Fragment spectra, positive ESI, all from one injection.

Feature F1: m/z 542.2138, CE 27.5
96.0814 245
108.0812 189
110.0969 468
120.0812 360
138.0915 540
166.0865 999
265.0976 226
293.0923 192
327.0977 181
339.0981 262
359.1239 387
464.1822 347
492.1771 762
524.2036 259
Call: Likely formula C27H31N3O9 ([M+H]+, ion C27H32N3O9+).
Assigned peaks: m/z 524.2036 C27H30N3O8+ (loss of H2O); m/z 492.1771 C26H26N3O7+ (loss of CH6O2); m/z 464.1822 C25H26N3O6+ (loss of C2H6O3); m/z 359.1239 C18H19N2O6+; m/z 339.0981 C18H15N2O5+; m/z 327.0977 C17H15N2O5+; m/z 293.0923 C17H13N2O3+; m/z 265.0976 C16H13N2O2+; m/z 166.0865 C9H12NO2+; m/z 138.0915 C8H12NO+; m/z 120.0812 C8H10N+; m/z 110.0969 C7H12N+; m/z 108.0812 C7H10N+; m/z 96.0814 C6H10N+

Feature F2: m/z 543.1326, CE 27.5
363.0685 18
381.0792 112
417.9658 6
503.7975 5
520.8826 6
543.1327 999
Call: Composition C21H28NaO15+; not identified further.
Assigned peaks: m/z 543.1327 precursor; m/z 381.0792 C15H18NaO10+; m/z 363.0685 C15H16NaO9+

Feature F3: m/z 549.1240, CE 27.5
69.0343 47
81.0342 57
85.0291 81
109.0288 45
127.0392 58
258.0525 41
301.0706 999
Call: Likely formula C25H24O14 ([M+H]+, ion C25H25O14+).
Assigned peaks: m/z 301.0706 C16H13O6+; m/z 127.0392 C6H7O3+; m/z 109.0288 C6H5O2+; m/z 85.0291 C4H5O2+; m/z 81.0342 C5H5O+; m/z 69.0343 C4H5O+
Possible structures for C25H24O14 [M+H]+ (probability): COc1cc(O)c2c(=O)c(OC3OC(COC(=O)CC(=O)O)C(O)C(O)C3O)c(-c3ccc(O)cc3)oc2c1 (in silico) (0.12); other (0.88)

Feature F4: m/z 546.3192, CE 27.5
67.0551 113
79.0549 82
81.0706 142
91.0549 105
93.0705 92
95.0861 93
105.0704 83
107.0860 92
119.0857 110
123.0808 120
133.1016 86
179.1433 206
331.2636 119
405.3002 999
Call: Composition C27H49NO8P+; not identified further.
Assigned peaks: m/z 405.3002 C25H41O4+; m/z 331.2636 C22H35O2+; m/z 179.1433 C12H19O+; m/z 133.1016 C10H13+; m/z 123.0808 C8H11O+; m/z 119.0857 C9H11+; m/z 107.0860 C8H11+; m/z 105.0704 C8H9+; m/z 95.0861 C7H11+; m/z 93.0705 C7H9+; m/z 91.0549 C7H7+; m/z 81.0706 C6H9+; m/z 79.0549 C6H7+; m/z 67.0551 C5H7+

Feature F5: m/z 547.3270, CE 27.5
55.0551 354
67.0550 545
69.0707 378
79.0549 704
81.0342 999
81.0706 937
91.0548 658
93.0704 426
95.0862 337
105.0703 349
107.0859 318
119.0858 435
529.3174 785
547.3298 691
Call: Formula only (level 4): ion C31H47O8+; adduct uncertain.
Assigned peaks: m/z 547.3298 precursor; m/z 529.3174 C31H45O7+ (loss of H2O); m/z 119.0858 C9H11+; m/z 107.0859 C8H11+; m/z 105.0703 C8H9+; m/z 95.0862 C7H11+; m/z 93.0704 C7H9+; m/z 91.0548 C7H7+; m/z 81.0706 C6H9+; m/z 81.0342 C5H5O+; m/z 79.0549 C6H7+; m/z 69.0707 C5H9+; m/z 67.0550 C5H7+; m/z 55.0551 C4H7+

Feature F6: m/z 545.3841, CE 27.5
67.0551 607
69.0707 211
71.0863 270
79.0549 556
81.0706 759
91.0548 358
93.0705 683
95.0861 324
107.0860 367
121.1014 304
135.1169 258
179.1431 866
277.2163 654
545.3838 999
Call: Composition C33H53O6+; not identified further.
Assigned peaks: m/z 545.3838 precursor; m/z 277.2163 C18H29O2+; m/z 179.1431 C12H19O+; m/z 135.1169 C10H15+; m/z 121.1014 C9H13+; m/z 107.0860 C8H11+; m/z 95.0861 C7H11+; m/z 93.0705 C7H9+; m/z 91.0548 C7H7+; m/z 81.0706 C6H9+; m/z 79.0549 C6H7+; m/z 71.0863 C5H11+; m/z 69.0707 C5H9+; m/z 67.0551 C5H7+

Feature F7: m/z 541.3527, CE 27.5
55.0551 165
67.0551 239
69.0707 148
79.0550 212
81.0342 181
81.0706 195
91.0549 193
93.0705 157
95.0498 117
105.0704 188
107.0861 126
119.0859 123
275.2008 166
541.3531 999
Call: Composition C33H49O6+; not identified further.
Assigned peaks: m/z 541.3531 precursor; m/z 275.2008 C18H27O2+; m/z 119.0859 C9H11+; m/z 107.0861 C8H11+; m/z 105.0704 C8H9+; m/z 95.0498 C6H7O+; m/z 93.0705 C7H9+; m/z 91.0549 C7H7+; m/z 81.0706 C6H9+; m/z 81.0342 C5H5O+; m/z 79.0550 C6H7+; m/z 69.0707 C5H9+; m/z 67.0551 C5H7+; m/z 55.0551 C4H7+

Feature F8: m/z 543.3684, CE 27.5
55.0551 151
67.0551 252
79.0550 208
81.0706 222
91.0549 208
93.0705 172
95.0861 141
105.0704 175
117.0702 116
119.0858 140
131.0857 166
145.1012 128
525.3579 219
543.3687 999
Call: Composition C33H51O6+; not identified further.
Assigned peaks: m/z 543.3687 precursor; m/z 525.3579 C33H49O5+ (loss of H2O); m/z 145.1012 C11H13+; m/z 131.0857 C10H11+; m/z 119.0858 C9H11+; m/z 117.0702 C9H9+; m/z 105.0704 C8H9+; m/z 95.0861 C7H11+; m/z 93.0705 C7H9+; m/z 91.0549 C7H7+; m/z 81.0706 C6H9+; m/z 79.0550 C6H7+; m/z 67.0551 C5H7+; m/z 55.0551 C4H7+

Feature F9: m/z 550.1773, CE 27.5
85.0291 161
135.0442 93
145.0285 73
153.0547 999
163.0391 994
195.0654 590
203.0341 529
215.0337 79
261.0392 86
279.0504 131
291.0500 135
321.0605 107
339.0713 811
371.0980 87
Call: Likely formula C22H28O15 ([M+NH4]+, ion C22H32NO15+).
Assigned peaks: m/z 371.0980 C16H19O10+; m/z 339.0713 C15H15O9+; m/z 291.0500 C14H11O7+; m/z 279.0504 C13H11O7+; m/z 261.0392 C13H9O6+; m/z 215.0337 C12H7O4+; m/z 203.0341 C11H7O4+; m/z 195.0654 C10H11O4+; m/z 163.0391 C9H7O3+; m/z 153.0547 C8H9O3+; m/z 145.0285 C9H5O2+; m/z 135.0442 C8H7O2+; m/z 85.0291 C4H5O2+

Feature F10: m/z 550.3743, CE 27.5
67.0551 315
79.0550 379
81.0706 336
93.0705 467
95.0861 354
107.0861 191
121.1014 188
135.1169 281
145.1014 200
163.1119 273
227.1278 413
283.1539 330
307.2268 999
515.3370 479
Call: Likely formula C31H48O7 ([M+NH4]+, ion C31H52NO7+).
Assigned peaks: m/z 515.3370 C31H47O6+ (loss of H2O + NH3); m/z 307.2268 C19H31O3+; m/z 283.1539 C15H23O5+; m/z 227.1278 C12H19O4+; m/z 163.1119 C11H15O+; m/z 145.1014 C11H13+; m/z 135.1169 C10H15+; m/z 121.1014 C9H13+; m/z 107.0861 C8H11+; m/z 95.0861 C7H11+; m/z 93.0705 C7H9+; m/z 81.0706 C6H9+; m/z 79.0550 C6H7+; m/z 67.0551 C5H7+

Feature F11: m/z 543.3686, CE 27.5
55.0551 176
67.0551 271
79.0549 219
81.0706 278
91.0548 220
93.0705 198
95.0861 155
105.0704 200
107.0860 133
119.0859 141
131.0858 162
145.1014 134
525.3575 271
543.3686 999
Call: Composition C33H51O6+; not identified further.
Assigned peaks: m/z 543.3686 precursor; m/z 525.3575 C33H49O5+ (loss of H2O); m/z 145.1014 C11H13+; m/z 131.0858 C10H11+; m/z 119.0859 C9H11+; m/z 107.0860 C8H11+; m/z 105.0704 C8H9+; m/z 95.0861 C7H11+; m/z 93.0705 C7H9+; m/z 91.0548 C7H7+; m/z 81.0706 C6H9+; m/z 79.0549 C6H7+; m/z 67.0551 C5H7+; m/z 55.0551 C4H7+

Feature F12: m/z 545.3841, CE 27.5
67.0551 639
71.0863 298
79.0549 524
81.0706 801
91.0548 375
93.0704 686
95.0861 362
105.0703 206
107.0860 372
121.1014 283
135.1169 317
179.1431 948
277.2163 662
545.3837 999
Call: Composition C33H53O6+; not identified further.
Assigned peaks: m/z 545.3837 precursor; m/z 277.2163 C18H29O2+; m/z 179.1431 C12H19O+; m/z 135.1169 C10H15+; m/z 121.1014 C9H13+; m/z 107.0860 C8H11+; m/z 105.0703 C8H9+; m/z 95.0861 C7H11+; m/z 93.0704 C7H9+; m/z 91.0548 C7H7+; m/z 81.0706 C6H9+; m/z 79.0549 C6H7+; m/z 71.0863 C5H11+; m/z 67.0551 C5H7+

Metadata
Source given for the study: Solanum nigrum
Mass spectrometer: Q Exactive
Title: Reference metabolome of Solanum nigrum, several tissues, redundant spectra removed
